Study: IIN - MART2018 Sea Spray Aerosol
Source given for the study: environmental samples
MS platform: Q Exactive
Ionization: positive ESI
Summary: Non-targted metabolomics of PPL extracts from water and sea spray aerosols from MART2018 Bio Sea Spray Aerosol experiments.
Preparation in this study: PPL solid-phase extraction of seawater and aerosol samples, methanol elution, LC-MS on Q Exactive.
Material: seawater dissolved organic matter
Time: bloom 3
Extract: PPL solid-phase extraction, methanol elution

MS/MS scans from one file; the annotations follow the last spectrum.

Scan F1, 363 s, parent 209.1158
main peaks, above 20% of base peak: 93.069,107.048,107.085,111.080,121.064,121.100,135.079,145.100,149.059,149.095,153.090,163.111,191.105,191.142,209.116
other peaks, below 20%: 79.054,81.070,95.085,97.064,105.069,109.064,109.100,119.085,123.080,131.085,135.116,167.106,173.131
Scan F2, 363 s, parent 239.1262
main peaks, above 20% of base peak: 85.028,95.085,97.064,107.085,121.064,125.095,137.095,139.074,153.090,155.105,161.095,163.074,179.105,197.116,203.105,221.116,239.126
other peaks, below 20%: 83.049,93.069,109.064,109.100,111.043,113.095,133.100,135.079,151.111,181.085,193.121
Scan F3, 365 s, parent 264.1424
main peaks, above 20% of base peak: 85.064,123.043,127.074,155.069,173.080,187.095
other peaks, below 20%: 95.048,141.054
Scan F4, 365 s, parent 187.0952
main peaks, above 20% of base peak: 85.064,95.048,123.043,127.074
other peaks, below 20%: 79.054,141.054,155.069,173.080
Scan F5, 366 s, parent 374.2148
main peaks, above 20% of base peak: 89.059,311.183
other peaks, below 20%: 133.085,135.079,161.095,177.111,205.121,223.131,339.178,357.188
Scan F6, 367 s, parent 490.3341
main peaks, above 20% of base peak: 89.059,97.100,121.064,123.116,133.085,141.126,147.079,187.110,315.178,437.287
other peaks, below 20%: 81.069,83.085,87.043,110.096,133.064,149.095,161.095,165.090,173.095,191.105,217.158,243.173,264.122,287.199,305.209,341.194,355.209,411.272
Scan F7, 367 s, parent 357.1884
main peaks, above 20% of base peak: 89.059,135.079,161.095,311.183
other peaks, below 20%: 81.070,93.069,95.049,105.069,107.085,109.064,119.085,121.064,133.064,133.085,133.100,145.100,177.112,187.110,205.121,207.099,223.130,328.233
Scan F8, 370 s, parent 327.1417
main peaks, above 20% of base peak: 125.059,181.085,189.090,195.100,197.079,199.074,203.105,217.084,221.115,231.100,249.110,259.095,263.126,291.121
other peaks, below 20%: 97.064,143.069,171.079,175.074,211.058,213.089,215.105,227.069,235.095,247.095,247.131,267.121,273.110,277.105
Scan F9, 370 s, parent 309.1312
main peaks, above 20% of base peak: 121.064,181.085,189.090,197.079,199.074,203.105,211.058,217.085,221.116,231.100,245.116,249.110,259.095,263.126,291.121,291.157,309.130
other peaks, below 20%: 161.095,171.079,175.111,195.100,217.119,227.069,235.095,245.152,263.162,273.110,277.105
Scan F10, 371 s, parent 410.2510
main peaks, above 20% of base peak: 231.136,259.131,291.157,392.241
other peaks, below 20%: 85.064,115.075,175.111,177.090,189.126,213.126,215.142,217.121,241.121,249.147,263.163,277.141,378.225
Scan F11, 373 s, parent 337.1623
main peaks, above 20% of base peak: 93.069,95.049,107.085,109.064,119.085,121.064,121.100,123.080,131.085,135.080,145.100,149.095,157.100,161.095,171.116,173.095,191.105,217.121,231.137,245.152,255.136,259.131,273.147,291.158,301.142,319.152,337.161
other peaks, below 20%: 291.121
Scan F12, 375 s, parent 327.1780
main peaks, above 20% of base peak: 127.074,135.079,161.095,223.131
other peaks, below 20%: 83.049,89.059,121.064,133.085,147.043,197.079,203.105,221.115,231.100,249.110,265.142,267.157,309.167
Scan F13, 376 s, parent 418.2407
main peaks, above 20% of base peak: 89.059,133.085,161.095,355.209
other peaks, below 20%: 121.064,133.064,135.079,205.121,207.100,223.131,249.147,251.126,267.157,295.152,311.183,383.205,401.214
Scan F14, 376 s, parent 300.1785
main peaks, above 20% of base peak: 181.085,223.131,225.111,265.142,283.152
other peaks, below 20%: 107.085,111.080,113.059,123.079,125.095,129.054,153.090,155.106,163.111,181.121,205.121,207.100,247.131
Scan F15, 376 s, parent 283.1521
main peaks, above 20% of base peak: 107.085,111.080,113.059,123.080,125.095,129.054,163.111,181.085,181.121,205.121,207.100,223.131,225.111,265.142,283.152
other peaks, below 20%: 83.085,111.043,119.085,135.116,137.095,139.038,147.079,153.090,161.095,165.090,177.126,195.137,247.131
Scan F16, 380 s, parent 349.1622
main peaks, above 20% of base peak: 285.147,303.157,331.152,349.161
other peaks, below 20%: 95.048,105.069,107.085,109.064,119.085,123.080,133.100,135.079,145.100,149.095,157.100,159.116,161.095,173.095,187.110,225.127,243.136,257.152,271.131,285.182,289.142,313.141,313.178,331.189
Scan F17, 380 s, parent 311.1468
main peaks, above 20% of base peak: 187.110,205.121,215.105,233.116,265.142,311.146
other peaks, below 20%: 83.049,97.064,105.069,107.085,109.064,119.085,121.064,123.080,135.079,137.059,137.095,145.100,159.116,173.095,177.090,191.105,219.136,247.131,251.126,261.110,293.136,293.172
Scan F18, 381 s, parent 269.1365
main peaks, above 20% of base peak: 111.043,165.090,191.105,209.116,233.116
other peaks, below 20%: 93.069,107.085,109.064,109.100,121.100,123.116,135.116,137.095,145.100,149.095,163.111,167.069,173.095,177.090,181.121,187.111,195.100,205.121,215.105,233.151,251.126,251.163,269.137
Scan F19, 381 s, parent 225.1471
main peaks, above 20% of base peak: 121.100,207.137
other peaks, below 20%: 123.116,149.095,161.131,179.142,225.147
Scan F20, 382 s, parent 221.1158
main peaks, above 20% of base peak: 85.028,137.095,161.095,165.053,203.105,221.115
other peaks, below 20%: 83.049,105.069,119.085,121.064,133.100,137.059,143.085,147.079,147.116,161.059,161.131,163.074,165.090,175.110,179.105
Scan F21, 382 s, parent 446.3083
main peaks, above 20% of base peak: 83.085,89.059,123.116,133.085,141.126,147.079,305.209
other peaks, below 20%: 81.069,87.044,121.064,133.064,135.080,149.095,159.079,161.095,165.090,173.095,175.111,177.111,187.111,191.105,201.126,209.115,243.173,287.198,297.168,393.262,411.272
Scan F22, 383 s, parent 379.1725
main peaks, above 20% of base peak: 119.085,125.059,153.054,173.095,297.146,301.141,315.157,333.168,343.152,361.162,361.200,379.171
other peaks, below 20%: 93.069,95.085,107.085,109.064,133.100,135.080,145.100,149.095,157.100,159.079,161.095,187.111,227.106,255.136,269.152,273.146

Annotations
F1 (209.1158): Composition C12H17O3+; not identified further.
Peak assignments: 209.116: C12H17O3+ (precursor) | 191.105: C12H15O2+ (loss of H2O) | 167.106: C10H15O2+ (loss of C2H2O) | 163.111: C11H15O+ (loss of CH2O2) | 153.090: C9H13O2+ (loss of C3H4O) | 149.095: C10H13O+ (loss of C2H4O2) | 149.059: C9H9O2+ (loss of C3H8O) | 145.100: C11H13+ (loss of CH2O2 + H2O) | 135.116: C10H15+ (loss of C2H2O3) | 135.079: C9H11O+ (loss of C3H6O2) | 131.085: C10H11+ (loss of C2H6O3) | 123.080: C8H11O+ (loss of C4H6O2) | 121.100: C9H13+ (loss of C3H4O3) | 121.064: C8H9O+ (loss of C4H8O2) | 119.085: C9H11+ (loss of C3H6O3) | 111.080: C7H11O+ (loss of C5H6O2) | 109.100: C8H13+ (loss of C4H4O3) | 109.064: C7H9O+ (loss of C5H8O2) | 107.085: C8H11+ (loss of C4H6O3) | 107.048: C7H7O+ (loss of C5H10O2) | 105.069: C8H9+ (loss of C4H8O3) | 97.064: C6H9O+ (loss of C6H8O2) | 95.085: C7H11+ (loss of C5H6O3) | 93.069: C7H9+ (loss of C5H8O3) | 81.070: C6H9+ (loss of C6H8O3) | 79.054: C6H7+ (loss of C6H10O3)
F2 (239.1262): Likely formula C13H18O4 ([M+H]+, ion C13H19O4+).
Peak assignments: 239.126: C13H19O4+ (precursor) | 221.116: C13H17O3+ (loss of H2O) | 203.105: C13H15O2+ (loss of 2 H2O) | 197.116: C11H17O3+ (loss of C2H2O) | 193.121: C12H17O2+ (loss of CH2O2) | 181.085: C10H13O3+ (loss of C3H6O) | 179.105: C11H15O2+ (loss of C2H4O2) | 163.074: C10H11O2+ (loss of C3H8O2) | 161.095: C11H13O+ (loss of C2H6O3) | 155.105: C9H15O2+ (loss of C4H4O2) | 153.090: C9H13O2+ (loss of C4H6O2) | 151.111: C10H15O+ (loss of C3H4O3) | 139.074: C8H11O2+ (loss of C5H8O2) | 137.095: C9H13O+ (loss of C4H6O3) | 135.079: C9H11O+ (loss of C4H8O3) | 133.100: C10H13+ (loss of C3H6O4) | 125.095: C8H13O+ (loss of C5H6O3) | 121.064: C8H9O+ (loss of C5H10O3) | 113.095: C7H13O+ (loss of C6H6O3) | 111.043: C6H7O2+ (loss of C7H12O2) | 109.100: C8H13+ (loss of C5H6O4) | 109.064: C7H9O+ (loss of C6H10O3) | 107.085: C8H11+ (loss of C5H8O4) | 97.064: C6H9O+ (loss of C7H10O3) | 95.085: C7H11+ (loss of C6H8O4) | 93.069: C7H9+ (loss of C6H10O4) | 85.028: C4H5O2+ (loss of C9H14O2) | 83.049: C5H7O+ (loss of C8H12O3)
F3 (264.1424): Composition C11H22NO6+; not identified further.
Peak assignments: 187.095: C9H15O4+ (loss of C2H7NO2) | 173.080: C8H13O4+ (loss of C3H9NO2) | 155.069: C8H11O3+ (loss of C3H11NO3) | 141.054: C7H9O3+ (loss of C4H13NO3) | 127.074: C7H11O2+ (loss of C4H11NO4) | 123.043: C7H7O2+ (loss of C4H15NO4) | 95.048: C6H7O+ (loss of C5H15NO5) | 85.064: C5H9O+ (loss of C6H13NO5)
F4 (187.0952): Composition C9H15O4+; not identified further. Co-elutes with F3, which gives this ion as a fragment: possibly formed in the source.
Peak assignments: 173.080: C8H13O4+ (loss of CH2) | 155.069: C8H11O3+ (loss of CH4O) | 141.054: C7H9O3+ (loss of C2H6O) | 127.074: C7H11O2+ (loss of C2H4O2) | 123.043: C7H7O2+ (loss of C2H8O2) | 95.048: C6H7O+ (loss of C3H8O3) | 85.064: C5H9O+ (loss of C4H6O3) | 79.054: C6H7+ (loss of C3H8O4)
F5 (374.2148): Likely formula C18H28O7 ([M+NH4]+, ion C18H32NO7+).
Peak assignments: 357.188: C18H29O7+ (loss of NH3) | 339.178: C18H27O6+ (loss of H2O + NH3) | 311.183: C17H27O5+ (loss of CH5NO2) | 223.131: C13H19O3+ (loss of C5H13NO4) | 205.121: C13H17O2+ (loss of C5H15NO5) | 177.111: C8H17O4+ (loss of C10H15NO3) | 161.095: C11H13O+ | 135.079: C9H11O+ | 133.085: C6H13O3+ | 89.059: C4H9O2+
F6 (490.3341): Likely formula C25H44O8 ([M+NH4]+, ion C25H48NO8+).
Peak assignments: 437.287: C25H41O6+ (loss of 2 H2O + NH3) | 411.272: C23H39O6+ (loss of C2H9NO2) | 315.178: C16H27O6+ (loss of C9H21NO2) | 264.122: C14H18NO4+ | 243.173: C17H23O+ | 217.158: C15H21O+ | 191.105: C12H15O2+ | 187.110: C13H15O+ | 173.095: C12H13O+ | 165.090: C10H13O2+ | 161.095: C11H13O+ | 149.095: C10H13O+ | 147.079: C10H11O+ | 141.126: C9H17O+ | 133.085: C6H13O3+ | 133.064: C9H9O+ | 123.116: C9H15+ | 121.064: C8H9O+ | 97.100: C7H13+ | 89.059: C4H9O2+ | 87.043: C4H7O2+ | 83.085: C6H11+ | 81.069: C6H9+
F7 (357.1884): Likely formula C18H28O7 ([M+H]+, ion C18H29O7+).
Peak assignments: 311.183: C17H27O5+ (loss of CH2O2) | 207.099: C12H15O3+ (loss of C6H14O4) | 205.121: C13H17O2+ (loss of C5H12O5) | 187.110: C13H15O+ (loss of C5H14O6) | 177.112: C8H17O4+ (loss of C10H12O3) | 161.095: C11H13O+ (loss of C7H16O6) | 145.100: C11H13+ | 135.079: C9H11O+ | 133.100: C10H13+ | 133.085: C6H13O3+ | 133.064: C9H9O+ | 121.064: C8H9O+ | 119.085: C9H11+ | 109.064: C7H9O+ | 107.085: C8H11+ | 105.069: C8H9+ | 95.049: C6H7O+ | 93.069: C7H9+ | 89.059: C4H9O2+ | 81.070: C6H9+
F8 (327.1417): Likely formula C16H22O7 ([M+H]+, ion C16H23O7+).
Peak assignments: 291.121: C16H19O5+ (loss of 2 H2O) | 277.105: C15H17O5+ (loss of CH6O2) | 273.110: C16H17O4+ (loss of 3 H2O) | 267.121: C14H19O5+ (loss of C2H4O2) | 263.126: C15H19O4+ (loss of CH2O2 + H2O) | 259.095: C15H15O4+ (loss of CH8O3) | 249.110: C14H17O4+ (loss of C2H6O3) | 247.131: C15H19O3+ (loss of CH4O4) | 247.095: C14H15O4+ (loss of C2H8O3) | 235.095: C13H15O4+ (loss of C3H8O3) | 231.100: C14H15O3+ (loss of C2H8O4) | 227.069: C14H11O3+ (loss of C2H12O4) | 221.115: C13H17O3+ (loss of C3H6O4) | 217.084: C13H13O3+ (loss of C3H10O4) | 215.105: C14H15O2+ (loss of C2H8O5) | 213.089: C14H13O2+ (loss of C2H10O5) | 211.058: C10H11O5+ (loss of C6H12O2) | 203.105: C13H15O2+ (loss of C3H8O5) | 199.074: C13H11O2+ (loss of C3H12O5) | 197.079: C10H13O4+ (loss of C6H10O3) | 195.100: C11H15O3+ (loss of C5H8O4) | 189.090: C12H13O2+ (loss of C4H10O5) | 181.085: C10H13O3+ (loss of C6H10O4) | 175.074: C11H11O2+ (loss of C5H12O5) | 171.079: C12H11O+ (loss of C4H12O6) | 143.069: C7H11O3+ (loss of C9H12O4) | 125.059: C7H9O2+ | 97.064: C6H9O+
Candidates for C16H22O7 [M+H]+, with the chance of each: 0.13 COC1=C(OC)C(=O)C(CCC(C)(O)CCC(=O)O)=C(C)C1=O (in silico) | 0.04 Boletunone A, COCC1=CCC2(C)C(O)C3C(C)COC(=O)C3OC2(O)C1=O | 0.83 something else
F9 (309.1312): Composition C16H21O6+; not identified further.
Peak assignments: 309.130: C16H21O6+ (precursor) | 291.121: C16H19O5+ (loss of H2O) | 277.105: C15H17O5+ (loss of CH4O) | 273.110: C16H17O4+ (loss of 2 H2O) | 263.126: C15H19O4+ (loss of CH2O2) | 259.095: C15H15O4+ (loss of CH6O2) | 249.110: C14H17O4+ (loss of C2H4O2) | 245.116: C15H17O3+ (loss of CH2O2 + H2O) | 235.095: C13H15O4+ (loss of C3H6O2) | 231.100: C14H15O3+ (loss of C2H6O3) | 227.069: C14H11O3+ (loss of C2H10O3) | 221.116: C13H17O3+ (loss of C3H4O3) | 217.085: C13H13O3+ (loss of C3H8O3) | 211.058: C10H11O5+ (loss of C6H10O) | 203.105: C13H15O2+ (loss of C3H6O4) | 199.074: C13H11O2+ (loss of C3H10O4) | 197.079: C10H13O4+ (loss of C6H8O2) | 195.100: C11H15O3+ (loss of C5H6O3) | 189.090: C12H13O2+ (loss of C4H8O4) | 181.085: C10H13O3+ (loss of C6H8O3) | 175.111: C12H15O+ (loss of C4H6O5) | 171.079: C12H11O+ (loss of C4H10O5) | 161.095: C11H13O+ (loss of C5H8O5) | 121.064: C8H9O+ (loss of C8H12O5)
F10 (410.2510): Composition C22H36NO6+; not identified further. Class: Prenol lipids.
Peak assignments: 392.241: C22H34NO5+ (loss of H2O) | 378.225: C21H32NO5+ (loss of CH4O) | 291.157: C17H23O4+ (loss of C5H13NO2) | 277.141: C16H21O4+ (loss of C6H15NO2) | 263.163: C16H23O3+ (loss of C6H13NO3) | 249.147: C15H21O3+ (loss of C7H15NO3) | 231.136: C15H19O2+ (loss of C7H17NO4) | 217.121: C14H17O2+ (loss of C8H19NO4) | 215.142: C15H19O+ (loss of C7H17NO5) | 213.126: C15H17O+ (loss of C7H19NO5) | 189.126: C13H17O+ | 177.090: C11H13O2+ | 175.111: C12H15O+ | 115.075: C6H11O2+ | 85.064: C5H9O+
F11 (337.1623): Composition C18H25O6+; not identified further.
Peak assignments: 337.161: C18H25O6+ (precursor) | 319.152: C18H23O5+ (loss of H2O) | 301.142: C18H21O4+ (loss of 2 H2O) | 291.158: C17H23O4+ (loss of CH2O2) | 291.121: C16H19O5+ (loss of C2H6O) | 273.147: C17H21O3+ (loss of CH2O2 + H2O) | 259.131: C16H19O3+ (loss of C2H6O3) | 255.136: C17H19O2+ (loss of CH6O4) | 245.152: C16H21O2+ (loss of C2H4O4) | 231.137: C15H19O2+ (loss of C3H6O4) | 217.121: C14H17O2+ (loss of C4H8O4) | 191.105: C12H15O2+ (loss of C6H10O4) | 173.095: C12H13O+ (loss of C6H12O5) | 171.116: C13H15+ (loss of C5H10O6) | 161.095: C11H13O+ (loss of C7H12O5) | 157.100: C12H13+ (loss of C6H12O6) | 149.095: C10H13O+ (loss of C8H12O5) | 145.100: C11H13+ (loss of C7H12O6) | 135.080: C9H11O+ | 131.085: C10H11+ | 123.080: C8H11O+ | 121.100: C9H13+ | 121.064: C8H9O+ | 119.085: C9H11+ | 109.064: C7H9O+ | 107.085: C8H11+ | 95.049: C6H7O+ | 93.069: C7H9+
F12 (327.1780): Tentative composition C17H27O6+.
Peak assignments: 309.167: C17H25O5+ (loss of H2O) | 267.157: C15H23O4+ (loss of C2H4O2) | 265.142: C15H21O4+ (loss of C2H6O2) | 249.110: C14H17O4+ (loss of C3H10O2) | 231.100: C14H15O3+ (loss of C3H12O3) | 223.131: C13H19O3+ (loss of C4H8O3) | 221.115: C13H17O3+ (loss of C4H10O3) | 197.079: C10H13O4+ (loss of C7H14O2) | 161.095: C11H13O+ (loss of C6H14O5) | 147.043: C9H7O2+ (loss of C8H20O4) | 135.079: C9H11O+ (loss of C8H16O5) | 133.085: C6H13O3+ (loss of C11H14O3) | 127.074: C7H11O2+ | 121.064: C8H9O+ | 89.059: C4H9O2+ | 83.049: C5H7O+
F13 (418.2407): Likely formula C20H32O8 ([M+NH4]+, ion C20H36NO8+).
Peak assignments: 401.214: C20H33O8+ (loss of NH3) | 383.205: C20H31O7+ (loss of H2O + NH3) | 355.209: C19H31O6+ (loss of CH5NO2) | 311.183: C17H27O5+ (loss of C3H9NO3) | 267.157: C15H23O4+ (loss of C5H13NO4) | 223.131: C13H19O3+ (loss of C7H17NO5) | 207.100: C12H15O3+ | 205.121: C13H17O2+ | 161.095: C11H13O+ | 135.079: C9H11O+ | 133.085: C6H13O3+ | 133.064: C9H9O+ | 121.064: C8H9O+ | 89.059: C4H9O2+
F14 (300.1785): Likely formula C15H22O5 ([M+NH4]+, ion C15H26NO5+).
Peak assignments: 283.152: C15H23O5+ (loss of NH3) | 265.142: C15H21O4+ (loss of H2O + NH3) | 247.131: C15H19O3+ (loss of 2 H2O + NH3) | 225.111: C12H17O4+ (loss of C3H9NO) | 223.131: C13H19O3+ (loss of C2H7NO2) | 207.100: C12H15O3+ (loss of C3H11NO2) | 205.121: C13H17O2+ (loss of C2H9NO3) | 181.121: C11H17O2+ (loss of C4H9NO3) | 181.085: C10H13O3+ (loss of C5H13NO2) | 163.111: C11H15O+ (loss of C4H11NO4) | 155.106: C9H15O2+ (loss of C6H11NO3) | 153.090: C9H13O2+ (loss of C6H13NO3) | 129.054: C6H9O3+ (loss of C9H17NO2) | 125.095: C8H13O+ (loss of C7H13NO4) | 123.079: C8H11O+ (loss of C7H15NO4) | 113.059: C6H9O2+ (loss of C9H17NO3) | 111.080: C7H11O+ (loss of C8H15NO4) | 107.085: C8H11+ (loss of C7H15NO5)
F15 (283.1521): Composition C15H23O5+; not identified further. Possibly an in-source product of F14.
Peak assignments: 283.152: C15H23O5+ (precursor) | 265.142: C15H21O4+ (loss of H2O) | 247.131: C15H19O3+ (loss of 2 H2O) | 225.111: C12H17O4+ (loss of C3H6O) | 223.131: C13H19O3+ (loss of C2H4O2) | 207.100: C12H15O3+ (loss of C3H8O2) | 205.121: C13H17O2+ (loss of C2H6O3) | 195.137: C12H19O2+ (loss of C3H4O3) | 181.121: C11H17O2+ (loss of C4H6O3) | 181.085: C10H13O3+ (loss of C5H10O2) | 177.126: C12H17O+ (loss of C3H6O4) | 165.090: C10H13O2+ (loss of C5H10O3) | 163.111: C11H15O+ (loss of C4H8O4) | 161.095: C11H13O+ (loss of C4H10O4) | 153.090: C9H13O2+ (loss of C6H10O3) | 147.079: C10H11O+ (loss of C5H12O4) | 139.038: C7H7O3+ (loss of C8H16O2) | 137.095: C9H13O+ (loss of C6H10O4) | 135.116: C10H15+ (loss of C5H8O5) | 129.054: C6H9O3+ (loss of C9H14O2) | 125.095: C8H13O+ (loss of C7H10O4) | 123.080: C8H11O+ (loss of C7H12O4) | 119.085: C9H11+ (loss of C6H12O5) | 113.059: C6H9O2+ (loss of C9H14O3) | 111.080: C7H11O+ (loss of C8H12O4) | 111.043: C6H7O2+ (loss of C9H16O3) | 107.085: C8H11+ (loss of C7H12O5) | 83.085: C6H11+
F16 (349.1622): Likely formula C19H24O6 ([M+H]+, ion C19H25O6+).
Peak assignments: 349.161: C19H25O6+ (precursor) | 331.152: C19H23O5+ (loss of H2O) | 313.141: C19H21O4+ (loss of 2 H2O) | 303.157: C18H23O4+ (loss of CH2O2) | 289.142: C17H21O4+ (loss of C2H4O2) | 285.147: C18H21O3+ (loss of CH2O2 + H2O) | 271.131: C17H19O3+ (loss of C2H6O3) | 257.152: C17H21O2+ (loss of C2H4O4) | 243.136: C16H19O2+ (loss of C3H6O4) | 187.110: C13H15O+ (loss of C6H10O5) | 173.095: C12H13O+ (loss of C7H12O5) | 161.095: C11H13O+ (loss of C8H12O5) | 159.116: C12H15+ (loss of C7H10O6) | 157.100: C12H13+ (loss of C7H12O6) | 149.095: C10H13O+ | 145.100: C11H13+ | 135.079: C9H11O+ | 133.100: C10H13+ | 123.080: C8H11O+ | 119.085: C9H11+ | 109.064: C7H9O+ | 107.085: C8H11+ | 105.069: C8H9+ | 95.048: C6H7O+
F17 (311.1468): Composition C16H23O6+; not identified further.
Peak assignments: 311.146: C16H23O6+ (precursor) | 293.136: C16H21O5+ (loss of H2O) | 265.142: C15H21O4+ (loss of CH2O2) | 261.110: C15H17O4+ (loss of CH6O2) | 251.126: C14H19O4+ (loss of C2H4O2) | 247.131: C15H19O3+ (loss of CH2O2 + H2O) | 233.116: C14H17O3+ (loss of C2H6O3) | 219.136: C14H19O2+ (loss of C2H4O4) | 215.105: C14H15O2+ (loss of C2H8O4) | 205.121: C13H17O2+ (loss of C3H6O4) | 191.105: C12H15O2+ (loss of C4H8O4) | 187.110: C13H15O+ (loss of C3H8O5) | 177.090: C11H13O2+ (loss of C5H10O4) | 173.095: C12H13O+ (loss of C4H10O5) | 159.116: C12H15+ (loss of C4H8O6) | 145.100: C11H13+ (loss of C5H10O6) | 137.095: C9H13O+ (loss of C7H10O5) | 137.059: C8H9O2+ (loss of C8H14O4) | 135.079: C9H11O+ (loss of C7H12O5) | 123.080: C8H11O+ (loss of C8H12O5) | 121.064: C8H9O+ (loss of C8H14O5) | 119.085: C9H11+ (loss of C7H12O6) | 109.064: C7H9O+ | 107.085: C8H11+ | 105.069: C8H9+ | 97.064: C6H9O+ | 83.049: C5H7O+
F18 (269.1365): Composition C14H21O5+; not identified further.
Peak assignments: 269.137: C14H21O5+ (precursor) | 251.126: C14H19O4+ (loss of H2O) | 233.116: C14H17O3+ (loss of 2 H2O) | 215.105: C14H15O2+ (loss of 3 H2O) | 209.116: C12H17O3+ (loss of C2H4O2) | 205.121: C13H17O2+ (loss of CH2O2 + H2O) | 195.100: C11H15O3+ (loss of C3H6O2) | 191.105: C12H15O2+ (loss of C2H6O3) | 187.111: C13H15O+ (loss of CH6O4) | 181.121: C11H17O2+ (loss of C3H4O3) | 177.090: C11H13O2+ (loss of C3H8O3) | 173.095: C12H13O+ (loss of C2H8O4) | 167.069: C9H11O3+ (loss of C5H10O2) | 165.090: C10H13O2+ (loss of C4H8O3) | 163.111: C11H15O+ (loss of C3H6O4) | 149.095: C10H13O+ (loss of C4H8O4) | 145.100: C11H13+ (loss of C3H8O5) | 137.095: C9H13O+ (loss of C5H8O4) | 135.116: C10H15+ (loss of C4H6O5) | 123.116: C9H15+ (loss of C5H6O5) | 121.100: C9H13+ (loss of C5H8O5) | 111.043: C6H7O2+ (loss of C8H14O3) | 109.100: C8H13+ (loss of C6H8O5) | 109.064: C7H9O+ (loss of C7H12O4) | 107.085: C8H11+ (loss of C6H10O5) | 93.069: C7H9+ (loss of C7H12O5)
F19 (225.1471): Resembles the [M+H]+ spectrum of 2-Methyl-3-methoxy-4-phenylbutyric acid (COC(Cc1ccccc1)C(C)C(=O)O, m/z 209.1172); the precursor differs by +CH4. Formula C13H20O3, [M+H]+. Treat the relationship as a lead only.
Peak assignments: 225.147: C13H21O3+ (precursor) | 207.137: C13H19O2+ (loss of H2O) | 179.142: C12H19O+ (loss of CH2O2) | 161.131: C12H17+ (loss of CH2O2 + H2O) | 149.095: C10H13O+ (loss of C3H8O2) | 123.116: C9H15+ (loss of C4H6O3) | 121.100: C9H13+ (loss of C4H8O3)
F20 (221.1158): Composition C13H17O3+; not identified further.
Peak assignments: 221.115: C13H17O3+ (precursor) | 203.105: C13H15O2+ (loss of H2O) | 179.105: C11H15O2+ (loss of C2H2O) | 175.110: C12H15O+ (loss of CH2O2) | 165.090: C10H13O2+ (loss of C3H4O) | 165.053: C9H9O3+ (loss of C4H8) | 163.074: C10H11O2+ (loss of C3H6O) | 161.095: C11H13O+ (loss of C2H4O2) | 161.059: C10H9O2+ (loss of C3H8O) | 147.116: C11H15+ (loss of C2H2O3) | 147.079: C10H11O+ (loss of C3H6O2) | 143.085: C11H11+ (loss of C2H6O3) | 137.095: C9H13O+ (loss of C4H4O2) | 137.059: C8H9O2+ (loss of C5H8O) | 133.100: C10H13+ (loss of C3H4O3) | 121.064: C8H9O+ (loss of C5H8O2) | 119.085: C9H11+ (loss of C4H6O3) | 105.069: C8H9+ (loss of C5H8O3) | 85.028: C4H5O2+ (loss of C9H12O) | 83.049: C5H7O+ (loss of C8H10O2)
F21 (446.3083): Likely formula C23H40O7 ([M+NH4]+, ion C23H44NO7+).
Peak assignments: 411.272: C23H39O6+ (loss of H2O + NH3) | 393.262: C23H37O5+ (loss of 2 H2O + NH3) | 243.173: C17H23O+ | 209.115: C12H17O3+ | 201.126: C14H17O+ | 191.105: C12H15O2+ | 187.111: C13H15O+ | 177.111: C8H17O4+ | 175.111: C12H15O+ | 173.095: C12H13O+ | 165.090: C10H13O2+ | 161.095: C11H13O+ | 159.079: C11H11O+ | 149.095: C10H13O+ | 147.079: C10H11O+ | 141.126: C9H17O+ | 135.080: C9H11O+ | 133.085: C6H13O3+ | 133.064: C9H9O+ | 123.116: C9H15+ | 121.064: C8H9O+ | 89.059: C4H9O2+ | 87.044: C4H7O2+ | 83.085: C6H11+ | 81.069: C6H9+
F22 (379.1725): Likely formula C20H26O7 ([M+H]+, ion C20H27O7+).
Peak assignments: 379.171: C20H27O7+ (precursor) | 361.162: C20H25O6+ (loss of H2O) | 343.152: C20H23O5+ (loss of 2 H2O) | 333.168: C19H25O5+ (loss of CH2O2) | 315.157: C19H23O4+ (loss of CH2O2 + H2O) | 301.141: C18H21O4+ (loss of C2H6O3) | 297.146: C19H21O3+ (loss of CH6O4) | 273.146: C17H21O3+ (loss of C3H6O4) | 269.152: C18H21O2+ (loss of C2H6O5) | 255.136: C17H19O2+ (loss of C3H8O5) | 227.106: C15H15O2+ (loss of C5H12O5) | 187.111: C13H15O+ (loss of C7H12O6) | 173.095: C12H13O+ | 161.095: C11H13O+ | 159.079: C11H11O+ | 157.100: C12H13+ | 153.054: C8H9O3+ | 149.095: C10H13O+ | 145.100: C11H13+ | 135.080: C9H11O+ | 133.100: C10H13+ | 125.059: C7H9O2+ | 119.085: C9H11+ | 109.064: C7H9O+ | 107.085: C8H11+ | 95.085: C7H11+ | 93.069: C7H9+
